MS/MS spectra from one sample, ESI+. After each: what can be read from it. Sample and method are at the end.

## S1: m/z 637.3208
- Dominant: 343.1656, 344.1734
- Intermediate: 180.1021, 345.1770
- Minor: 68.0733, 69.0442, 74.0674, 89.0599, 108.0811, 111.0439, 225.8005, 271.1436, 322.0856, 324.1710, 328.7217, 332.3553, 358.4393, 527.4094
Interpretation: Unassigned. Eluted at 3.2 min.

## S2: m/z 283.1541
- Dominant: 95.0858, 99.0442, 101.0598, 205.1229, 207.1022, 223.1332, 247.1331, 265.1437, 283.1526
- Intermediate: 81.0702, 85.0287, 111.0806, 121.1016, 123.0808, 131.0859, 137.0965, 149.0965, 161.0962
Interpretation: Unknown. Eluted at 3.3 min.

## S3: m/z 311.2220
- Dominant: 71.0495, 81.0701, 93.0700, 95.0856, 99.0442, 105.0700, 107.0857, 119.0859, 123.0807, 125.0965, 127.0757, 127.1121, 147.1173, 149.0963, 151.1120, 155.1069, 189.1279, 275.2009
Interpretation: Ion formula C18H31O4+; adduct and structure open. Estimated probability 1.00. Eluted at 3.3 min.
Assigned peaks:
  275.2009: C18H27O2+ (loss of 2 H2O)
  155.1069: C9H15O2+
  151.1120: C10H15O+
  149.0963: C10H13O+
  147.1173: C11H15+
  127.1121: C8H15O+
  127.0757: C7H11O2+
  125.0965: C8H13O+
  123.0807: C8H11O+
  119.0859: C9H11+
  107.0857: C8H11+
  105.0700: C8H9+
  99.0442: C5H7O2+
  95.0856: C7H11+
  93.0700: C7H9+
  81.0701: C6H9+
  71.0495: C4H7O+

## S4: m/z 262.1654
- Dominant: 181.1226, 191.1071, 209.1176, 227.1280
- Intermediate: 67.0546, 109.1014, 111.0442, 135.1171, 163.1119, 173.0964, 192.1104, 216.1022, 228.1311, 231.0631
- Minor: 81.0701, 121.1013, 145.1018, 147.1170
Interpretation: Likely formula C12H20O5 ([M+NH4]+, ion C12H24NO5+). Estimated probability 0.98. Eluted at 3.3 min.
Chance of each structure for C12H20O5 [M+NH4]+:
  4-Oxododecanedioic acid, O=C(O)CCCCCCCC(=O)CCC(=O)O (30%)
  6-Oxododecanedioic acid, O=C(O)CCCCCC(=O)CCCCC(=O)O (4%)
  something else (66%)
Assigned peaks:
  227.1280: C12H19O4+ (loss of H2O + NH3)
  209.1176: C12H17O3+ (loss of 2 H2O + NH3)
  191.1071: C12H15O2+ (loss of H9NO3)
  181.1226: C11H17O2+ (loss of CH7NO3)
  173.0964: C12H13O+ (loss of H11NO4)
  163.1119: C11H15O+ (loss of CH9NO4)
  147.1170: C11H15+
  145.1018: C11H13+
  135.1171: C10H15+
  121.1013: C9H13+
  111.0442: C6H7O2+
  109.1014: C8H13+
  81.0701: C6H9+
  67.0546: C5H7+

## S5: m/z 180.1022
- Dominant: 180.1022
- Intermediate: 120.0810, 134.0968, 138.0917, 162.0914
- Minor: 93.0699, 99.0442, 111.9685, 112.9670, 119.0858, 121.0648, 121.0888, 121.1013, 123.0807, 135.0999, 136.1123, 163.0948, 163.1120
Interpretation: Ion formula C10H14NO2+; adduct and structure open. Possibly formed in the source. Estimated probability 1.00. Eluted at 3.3 min.
Assigned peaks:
  180.1022: C10H14NO2+ precursor
  162.0914: C10H12NO+ (loss of H2O)
  138.0917: C8H12NO+ (loss of C2H2O)
  136.1123: C9H14N+ (loss of CO2)
  134.0968: C9H12N+ (loss of CH2O2)
  123.0807: C8H11O+ (loss of C2H3NO)
  121.1013: C9H13+ (loss of CHNO2)
  121.0888: C8H11N+•
  121.0648: C8H9O+ (loss of C2H5NO)
  120.0810: C8H10N+ (loss of C2H4O2)
  119.0858: C9H11+ (loss of CH3NO2)
  99.0442: C5H7O2+ (loss of C5H7N)
  93.0699: C7H9+ (loss of C3H5NO2)

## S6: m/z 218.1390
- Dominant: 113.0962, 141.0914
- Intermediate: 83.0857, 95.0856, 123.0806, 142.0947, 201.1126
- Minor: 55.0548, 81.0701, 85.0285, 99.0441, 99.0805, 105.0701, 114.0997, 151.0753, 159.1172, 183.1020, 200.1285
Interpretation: Ion formula C10H20NO4+; adduct and structure open. Estimated probability 1.00. Eluted at 3.3 min.
Assigned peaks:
  201.1126: C10H17O4+ (loss of NH3)
  183.1020: C10H15O3+ (loss of H2O + NH3)
  141.0914: C8H13O2+ (loss of C2H7NO2)
  123.0806: C8H11O+ (loss of C2H9NO3)
  113.0962: C7H13O+
  105.0701: C8H9+
  99.0441: C5H7O2+
  95.0856: C7H11+
  85.0285: C4H5O2+
  83.0857: C6H11+
  81.0701: C6H9+

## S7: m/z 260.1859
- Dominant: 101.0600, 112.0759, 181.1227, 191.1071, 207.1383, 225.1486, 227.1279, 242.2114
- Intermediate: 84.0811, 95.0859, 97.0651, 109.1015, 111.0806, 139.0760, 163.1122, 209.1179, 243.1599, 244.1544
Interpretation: Ion formula C13H26NO4+; adduct and structure open. Estimated probability 0.97. Eluted at 3.3 min.
Assigned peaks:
  244.1544: C12H22NO4+ (loss of CH4)
  243.1599: C13H23O4+ (loss of NH3)
  225.1486: C13H21O3+ (loss of H2O + NH3)
  207.1383: C13H19O2+ (loss of 2 H2O + NH3)
  181.1227: C11H17O2+ (loss of C2H9NO2)
  163.1122: C11H15O+ (loss of C2H11NO3)
  139.0760: C8H11O2+
  111.0806: C7H11O+
  109.1015: C8H13+
  101.0600: C5H9O2+
  97.0651: C6H9O+
  95.0859: C7H11+

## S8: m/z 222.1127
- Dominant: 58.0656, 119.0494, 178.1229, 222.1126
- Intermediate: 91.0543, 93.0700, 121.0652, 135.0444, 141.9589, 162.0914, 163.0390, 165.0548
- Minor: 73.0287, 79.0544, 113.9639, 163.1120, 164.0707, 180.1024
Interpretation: Ion formula C12H16NO3+; adduct and structure open. Estimated probability 1.00. Eluted at 3.4 min.
Assigned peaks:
  222.1126: C12H16NO3+ precursor
  180.1024: C10H14NO2+ (loss of C2H2O)
  178.1229: C11H16NO+ (loss of CO2)
  165.0548: C9H9O3+ (loss of C3H7N)
  164.0707: C9H10NO2+ (loss of C3H6O)
  163.1120: C11H15O+ (loss of CHNO2)
  163.0390: C9H7O3+ (loss of C3H9N)
  162.0914: C10H12NO+ (loss of C2H4O2)
  135.0444: C8H7O2+ (loss of C4H9NO)
  121.0652: C8H9O+
  119.0494: C8H7O+
  93.0700: C7H9+
  91.0543: C7H7+
  79.0544: C6H7+
  73.0287: C3H5O2+
  58.0656: C3H8N+

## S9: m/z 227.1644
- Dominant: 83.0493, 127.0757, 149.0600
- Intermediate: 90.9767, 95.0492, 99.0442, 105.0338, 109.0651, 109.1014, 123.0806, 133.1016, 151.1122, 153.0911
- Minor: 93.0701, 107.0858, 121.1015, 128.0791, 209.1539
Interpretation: Likely formula C13H22O3 ([M+H]+, ion C13H23O3+). Estimated probability 0.95. Eluted at 3.4 min.
Assigned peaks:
  209.1539: C13H21O2+ (loss of H2O)
  153.0911: C9H13O2+ (loss of C4H10O)
  151.1122: C10H15O+ (loss of C3H8O2)
  133.1016: C10H13+ (loss of C3H10O3)
  127.0757: C7H11O2+
  123.0806: C8H11O+
  121.1015: C9H13+
  109.1014: C8H13+
  109.0651: C7H9O+
  107.0858: C8H11+
  105.0338: C7H5O+
  99.0442: C5H7O2+
  95.0492: C6H7O+
  93.0701: C7H9+
  83.0493: C5H7O+

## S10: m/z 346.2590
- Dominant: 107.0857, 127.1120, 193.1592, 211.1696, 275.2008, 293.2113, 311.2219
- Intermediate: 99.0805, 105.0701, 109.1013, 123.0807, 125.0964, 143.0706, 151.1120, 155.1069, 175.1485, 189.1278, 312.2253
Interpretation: Likely formula C18H32O5 ([M+NH4]+, ion C18H36NO5+). Estimated probability 0.92. Eluted at 3.5 min.
Assigned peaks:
  311.2219: C18H31O4+ (loss of H2O + NH3)
  293.2113: C18H29O3+ (loss of 2 H2O + NH3)
  275.2008: C18H27O2+ (loss of H9NO3)
  211.1696: C13H23O2+
  189.1278: C13H17O+
  175.1485: C13H19+
  155.1069: C9H15O2+
  151.1120: C10H15O+
  143.0706: C7H11O3+
  127.1120: C8H15O+
  125.0964: C8H13O+
  123.0807: C8H11O+
  109.1013: C8H13+
  107.0857: C8H11+
  105.0701: C8H9+
  99.0805: C6H11O+

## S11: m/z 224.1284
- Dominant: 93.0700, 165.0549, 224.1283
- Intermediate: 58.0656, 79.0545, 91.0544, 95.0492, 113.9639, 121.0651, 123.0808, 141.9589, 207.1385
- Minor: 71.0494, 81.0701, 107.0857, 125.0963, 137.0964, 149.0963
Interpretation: Ion formula C12H18NO3+; adduct and structure open. Estimated probability 0.90. Eluted at 3.5 min.
Assigned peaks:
  224.1283: C12H18NO3+ precursor
  165.0549: C9H9O3+ (loss of C3H9N)
  149.0963: C10H13O+ (loss of C2H5NO2)
  137.0964: C9H13O+ (loss of C3H5NO2)
  125.0963: C8H13O+ (loss of C4H5NO2)
  123.0808: C8H11O+
  121.0651: C8H9O+
  107.0857: C8H11+
  95.0492: C6H7O+
  93.0700: C7H9+
  91.0544: C7H7+
  81.0701: C6H9+
  79.0545: C6H7+
  71.0494: C4H7O+
  58.0656: C3H8N+

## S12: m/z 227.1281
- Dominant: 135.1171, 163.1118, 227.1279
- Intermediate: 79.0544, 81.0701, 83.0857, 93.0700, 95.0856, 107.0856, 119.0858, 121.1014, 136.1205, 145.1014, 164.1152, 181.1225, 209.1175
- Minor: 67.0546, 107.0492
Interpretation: Ion formula C12H19O4+; adduct and structure open. Estimated probability 1.00. Eluted at 3.6 min.
Assigned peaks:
  227.1279: C12H19O4+ precursor
  209.1175: C12H17O3+ (loss of H2O)
  181.1225: C11H17O2+ (loss of CH2O2)
  163.1118: C11H15O+ (loss of CH2O2 + H2O)
  145.1014: C11H13+ (loss of CH6O4)
  135.1171: C10H15+ (loss of C2H4O4)
  121.1014: C9H13+
  119.0858: C9H11+
  107.0856: C8H11+
  107.0492: C7H7O+
  95.0856: C7H11+
  93.0700: C7H9+
  83.0857: C6H11+
  81.0701: C6H9+
  79.0544: C6H7+
  67.0546: C5H7+

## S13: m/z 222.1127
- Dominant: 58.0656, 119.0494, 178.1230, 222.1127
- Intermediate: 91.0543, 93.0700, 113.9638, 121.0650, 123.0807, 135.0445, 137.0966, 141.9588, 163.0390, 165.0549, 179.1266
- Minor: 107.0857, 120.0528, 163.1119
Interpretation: Ion formula C12H16NO3+; adduct and structure open. Estimated probability 1.00. Eluted at 3.6 min.
Assigned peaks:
  222.1127: C12H16NO3+ precursor
  178.1230: C11H16NO+ (loss of CO2)
  165.0549: C9H9O3+ (loss of C3H7N)
  163.1119: C11H15O+ (loss of CHNO2)
  163.0390: C9H7O3+ (loss of C3H9N)
  137.0966: C9H13O+ (loss of C3H3NO2)
  135.0445: C8H7O2+ (loss of C4H9NO)
  123.0807: C8H11O+ (loss of C4H5NO2)
  121.0650: C8H9O+
  119.0494: C8H7O+
  107.0857: C8H11+
  93.0700: C7H9+
  91.0543: C7H7+
  58.0656: C3H8N+

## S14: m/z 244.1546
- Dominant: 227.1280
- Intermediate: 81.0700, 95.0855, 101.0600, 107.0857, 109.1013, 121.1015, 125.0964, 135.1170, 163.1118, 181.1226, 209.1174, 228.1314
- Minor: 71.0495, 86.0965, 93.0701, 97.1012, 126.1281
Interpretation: Ion formula C12H22NO4+; adduct and structure open. Estimated probability 1.00. Eluted at 3.6 min.
Assigned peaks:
  227.1280: C12H19O4+ (loss of NH3)
  209.1174: C12H17O3+ (loss of H2O + NH3)
  181.1226: C11H17O2+ (loss of CH5NO2)
  163.1118: C11H15O+ (loss of CH7NO3)
  135.1170: C10H15+
  125.0964: C8H13O+
  121.1015: C9H13+
  109.1013: C8H13+
  107.0857: C8H11+
  101.0600: C5H9O2+
  97.1012: C7H13+
  95.0855: C7H11+
  93.0701: C7H9+
  81.0700: C6H9+
  71.0495: C4H7O+

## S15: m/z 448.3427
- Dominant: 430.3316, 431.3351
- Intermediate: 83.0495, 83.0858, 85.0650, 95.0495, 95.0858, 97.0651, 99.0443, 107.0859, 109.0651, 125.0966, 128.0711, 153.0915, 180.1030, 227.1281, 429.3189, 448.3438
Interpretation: Ion formula C27H46NO4+; adduct and structure open. Estimated probability 0.95. Eluted at 3.6 min.
Assigned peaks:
  448.3438: C27H46NO4+ precursor
  430.3316: C27H44NO3+ (loss of H2O)
  227.1281: C12H19O4+
  180.1030: C10H14NO2+
  153.0915: C9H13O2+
  128.0711: C6H10NO2+
  125.0966: C8H13O+
  109.0651: C7H9O+
  107.0859: C8H11+
  99.0443: C5H7O2+
  97.0651: C6H9O+
  95.0858: C7H11+
  95.0495: C6H7O+
  85.0650: C5H9O+
  83.0858: C6H11+
  83.0495: C5H7O+

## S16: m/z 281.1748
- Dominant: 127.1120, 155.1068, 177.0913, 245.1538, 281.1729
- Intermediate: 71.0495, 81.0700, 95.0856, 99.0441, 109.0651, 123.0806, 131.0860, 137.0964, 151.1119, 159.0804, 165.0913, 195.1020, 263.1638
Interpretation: No annotation. Eluted at 3.6 min.

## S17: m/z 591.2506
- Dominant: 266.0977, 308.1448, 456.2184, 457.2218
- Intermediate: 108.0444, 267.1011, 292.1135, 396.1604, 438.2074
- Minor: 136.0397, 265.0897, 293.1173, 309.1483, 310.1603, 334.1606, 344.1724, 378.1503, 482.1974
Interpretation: Likely formula C33H35FN2O7 ([M+H]+, ion C33H36FN2O7+). Class: Pyrroles. Estimated probability 0.98. Eluted at 3.7 min.
Assigned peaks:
  108.0444: C6H6NO+

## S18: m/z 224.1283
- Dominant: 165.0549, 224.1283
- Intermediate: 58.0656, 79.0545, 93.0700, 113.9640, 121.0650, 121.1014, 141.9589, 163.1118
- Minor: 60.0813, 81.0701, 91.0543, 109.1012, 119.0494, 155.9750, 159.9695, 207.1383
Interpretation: Ion formula C12H18NO3+; adduct and structure open. Estimated probability 1.00. Eluted at 3.7 min.
Assigned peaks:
  224.1283: C12H18NO3+ precursor
  165.0549: C9H9O3+ (loss of C3H9N)
  163.1118: C11H15O+ (loss of CH3NO2)
  121.1014: C9H13+
  121.0650: C8H9O+
  119.0494: C8H7O+
  109.1012: C8H13+
  93.0700: C7H9+
  91.0543: C7H7+
  81.0701: C6H9+
  79.0545: C6H7+
  60.0813: C3H10N+
  58.0656: C3H8N+

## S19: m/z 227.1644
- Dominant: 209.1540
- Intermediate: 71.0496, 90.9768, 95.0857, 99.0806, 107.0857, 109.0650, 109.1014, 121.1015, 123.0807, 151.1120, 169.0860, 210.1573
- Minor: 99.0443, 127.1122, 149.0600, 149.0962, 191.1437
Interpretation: Ion formula C13H23O3+; adduct and structure open. Estimated probability 1.00. Eluted at 3.8 min.
Assigned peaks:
  209.1540: C13H21O2+ (loss of H2O)
  191.1437: C13H19O+ (loss of 2 H2O)
  169.0860: C9H13O3+ (loss of C4H10)
  151.1120: C10H15O+ (loss of C3H8O2)
  149.0962: C10H13O+ (loss of C3H10O2)
  127.1122: C8H15O+
  123.0807: C8H11O+
  121.1015: C9H13+
  109.1014: C8H13+
  109.0650: C7H9O+
  107.0857: C8H11+
  99.0806: C6H11O+
  99.0443: C5H7O2+
  95.0857: C7H11+
  71.0496: C4H7O+

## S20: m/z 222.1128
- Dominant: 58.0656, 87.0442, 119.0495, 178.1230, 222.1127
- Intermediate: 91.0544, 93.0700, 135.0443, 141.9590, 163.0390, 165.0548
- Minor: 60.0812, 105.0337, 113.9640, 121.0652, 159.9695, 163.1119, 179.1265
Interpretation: Ion formula C12H16NO3+; adduct and structure open. Estimated probability 1.00. Eluted at 3.8 min.
Assigned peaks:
  222.1127: C12H16NO3+ precursor
  178.1230: C11H16NO+ (loss of CO2)
  165.0548: C9H9O3+ (loss of C3H7N)
  163.1119: C11H15O+ (loss of CHNO2)
  163.0390: C9H7O3+ (loss of C3H9N)
  135.0443: C8H7O2+ (loss of C4H9NO)
  121.0652: C8H9O+
  119.0495: C8H7O+
  105.0337: C7H5O+
  93.0700: C7H9+
  91.0544: C7H7+
  87.0442: C4H7O2+
  60.0812: C3H10N+
  58.0656: C3H8N+

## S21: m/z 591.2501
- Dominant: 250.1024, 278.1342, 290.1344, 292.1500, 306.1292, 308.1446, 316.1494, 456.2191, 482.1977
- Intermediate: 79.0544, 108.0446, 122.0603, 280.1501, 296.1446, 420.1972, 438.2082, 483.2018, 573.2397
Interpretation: Likely formula C33H35FN2O7 ([M+H]+, ion C33H36FN2O7+). Class: Pyrroles. Estimated probability 0.97. Eluted at 3.9 min.
Assigned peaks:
  573.2397: C33H34FN2O6+ (loss of H2O)
  316.1494: C22H19FN+
  292.1500: C20H19FN+
  290.1344: C20H17FN+
  280.1501: C19H19FN+
  278.1342: C19H17FN+
  250.1024: C17H13FN+
  122.0603: C7H8NO+
  108.0446: C6H6NO+
  79.0544: C6H7+

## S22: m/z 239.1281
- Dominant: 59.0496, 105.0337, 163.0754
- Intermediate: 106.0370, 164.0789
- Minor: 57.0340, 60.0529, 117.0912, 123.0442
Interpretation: Likely formula C13H18O4 ([M+H]+, ion C13H19O4+). Class: Benzene and substituted derivatives. Estimated probability 0.99. Eluted at 3.9 min.
Chance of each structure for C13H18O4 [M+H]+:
  1-(1-hydroxypropan-2-yloxy)propan-2-yl benzoate, CC(CO)OCC(C)OC(=O)c1ccccc1 (5%)
  3-(3-hydroxypropoxy)propyl benzoate, O=C(OCCCOCCCO)c1ccccc1 (4%)
  1-(2-hydroxypropoxy)propan-2-yl benzoate, CC(O)COCC(C)OC(=O)c1ccccc1 (3%)
  something else (88%)
Assigned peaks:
  163.0754: C10H11O2+ (loss of C3H8O2)
  105.0337: C7H5O+
  59.0496: C3H7O+
  57.0340: C3H5O+

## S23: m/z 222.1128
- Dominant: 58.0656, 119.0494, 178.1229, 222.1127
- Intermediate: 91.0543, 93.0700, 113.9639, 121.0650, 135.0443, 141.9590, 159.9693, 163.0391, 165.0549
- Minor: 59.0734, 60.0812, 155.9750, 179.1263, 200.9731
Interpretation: Ion formula C12H16NO3+; adduct and structure open. Estimated probability 1.00. Eluted at 4.0 min.
Assigned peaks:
  222.1127: C12H16NO3+ precursor
  178.1229: C11H16NO+ (loss of CO2)
  165.0549: C9H9O3+ (loss of C3H7N)
  163.0391: C9H7O3+ (loss of C3H9N)
  135.0443: C8H7O2+ (loss of C4H9NO)
  121.0650: C8H9O+
  119.0494: C8H7O+
  93.0700: C7H9+
  91.0543: C7H7+
  60.0812: C3H10N+
  58.0656: C3H8N+

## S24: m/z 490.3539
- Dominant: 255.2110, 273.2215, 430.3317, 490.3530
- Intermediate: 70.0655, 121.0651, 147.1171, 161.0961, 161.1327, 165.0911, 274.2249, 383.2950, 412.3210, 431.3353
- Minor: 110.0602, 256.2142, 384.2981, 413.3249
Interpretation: Ion formula C29H48NO5+; adduct and structure open. Class: Steroids and steroid derivatives. Estimated probability 1.00. Eluted at 4.1 min.
Assigned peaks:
  490.3530: C29H48NO5+ precursor
  430.3317: C27H44NO3+ (loss of C2H4O2)
  412.3210: C27H42NO2+ (loss of C2H6O3)
  383.2950: C26H39O2+
  273.2215: C19H29O+
  255.2110: C19H27+
  165.0911: C10H13O2+
  161.1327: C12H17+
  161.0961: C11H13O+
  147.1171: C11H15+
  121.0651: C8H9O+
  110.0602: C6H8NO+
  70.0655: C4H8N+

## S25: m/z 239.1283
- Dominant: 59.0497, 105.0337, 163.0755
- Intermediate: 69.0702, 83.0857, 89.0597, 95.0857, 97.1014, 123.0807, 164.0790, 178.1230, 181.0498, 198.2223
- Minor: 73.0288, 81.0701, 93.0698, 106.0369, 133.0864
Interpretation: Likely formula C13H18O4 ([M+H]+, ion C13H19O4+). Class: Benzene and substituted derivatives. Estimated probability 0.94. Eluted at 4.1 min.
Assigned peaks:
  181.0498: C9H9O4+ (loss of C4H10)
  163.0755: C10H11O2+ (loss of C3H8O2)
  133.0864: C6H13O3+
  123.0807: C8H11O+
  105.0337: C7H5O+
  97.1014: C7H13+
  95.0857: C7H11+
  93.0698: C7H9+
  89.0597: C4H9O2+
  83.0857: C6H11+
  81.0701: C6H9+
  73.0288: C3H5O2+
  69.0702: C5H9+
  59.0497: C3H7O+

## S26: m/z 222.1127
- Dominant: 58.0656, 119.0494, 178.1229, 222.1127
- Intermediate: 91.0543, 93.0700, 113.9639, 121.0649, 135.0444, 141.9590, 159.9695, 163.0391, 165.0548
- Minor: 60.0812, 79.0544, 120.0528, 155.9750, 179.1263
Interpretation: Ion formula C12H16NO3+; adduct and structure open. Estimated probability 1.00. Eluted at 4.2 min.
Assigned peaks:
  222.1127: C12H16NO3+ precursor
  178.1229: C11H16NO+ (loss of CO2)
  165.0548: C9H9O3+ (loss of C3H7N)
  163.0391: C9H7O3+ (loss of C3H9N)
  135.0444: C8H7O2+ (loss of C4H9NO)
  121.0649: C8H9O+
  119.0494: C8H7O+
  93.0700: C7H9+
  91.0543: C7H7+
  79.0544: C6H7+
  60.0812: C3H10N+
  58.0656: C3H8N+

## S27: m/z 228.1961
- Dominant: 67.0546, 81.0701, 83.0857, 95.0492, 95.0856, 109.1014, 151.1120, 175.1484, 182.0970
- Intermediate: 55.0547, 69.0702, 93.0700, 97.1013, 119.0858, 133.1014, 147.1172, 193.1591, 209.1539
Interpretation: Ion formula C13H26NO2+; adduct and structure open. Class: Fatty Acyls. Estimated probability 1.00. Eluted at 4.2 min.
Assigned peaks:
  193.1591: C13H21O+ (loss of H2O + NH3)
  175.1484: C13H19+ (loss of 2 H2O + NH3)
  151.1120: C10H15O+ (loss of C3H11NO)
  147.1172: C11H15+ (loss of C2H11NO2)
  133.1014: C10H13+ (loss of C3H13NO2)
  119.0858: C9H11+
  109.1014: C8H13+
  97.1013: C7H13+
  95.0856: C7H11+
  95.0492: C6H7O+
  93.0700: C7H9+
  83.0857: C6H11+
  81.0701: C6H9+
  69.0702: C5H9+
  67.0546: C5H7+
  55.0547: C4H7+

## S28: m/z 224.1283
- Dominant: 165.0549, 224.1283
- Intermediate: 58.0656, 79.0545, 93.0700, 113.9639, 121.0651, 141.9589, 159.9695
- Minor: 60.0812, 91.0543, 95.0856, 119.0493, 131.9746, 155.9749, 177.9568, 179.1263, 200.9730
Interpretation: Ion formula C12H18NO3+; adduct and structure open. Estimated probability 1.00. Eluted at 4.4 min.
Assigned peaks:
  224.1283: C12H18NO3+ precursor
  165.0549: C9H9O3+ (loss of C3H9N)
  121.0651: C8H9O+
  119.0493: C8H7O+
  95.0856: C7H11+
  93.0700: C7H9+
  91.0543: C7H7+
  79.0545: C6H7+
  60.0812: C3H10N+
  58.0656: C3H8N+

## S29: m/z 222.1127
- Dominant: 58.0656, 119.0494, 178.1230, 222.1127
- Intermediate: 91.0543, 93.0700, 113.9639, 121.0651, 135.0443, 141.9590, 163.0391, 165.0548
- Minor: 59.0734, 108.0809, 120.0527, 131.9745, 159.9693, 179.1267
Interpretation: Ion formula C12H16NO3+; adduct and structure open. Estimated probability 1.00. Eluted at 4.4 min.
Assigned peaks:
  222.1127: C12H16NO3+ precursor
  178.1230: C11H16NO+ (loss of CO2)
  165.0548: C9H9O3+ (loss of C3H7N)
  163.0391: C9H7O3+ (loss of C3H9N)
  135.0443: C8H7O2+ (loss of C4H9NO)
  121.0651: C8H9O+
  119.0494: C8H7O+
  108.0809: C7H10N+
  93.0700: C7H9+
  91.0543: C7H7+
  58.0656: C3H8N+

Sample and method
Source: Homo sapiens
Instrument: Q Exactive
Study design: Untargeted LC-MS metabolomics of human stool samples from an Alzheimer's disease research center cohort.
Material: stool
Study: U19 Stanford ADRC Samples
Tags: metabolomics, stool samples
Repository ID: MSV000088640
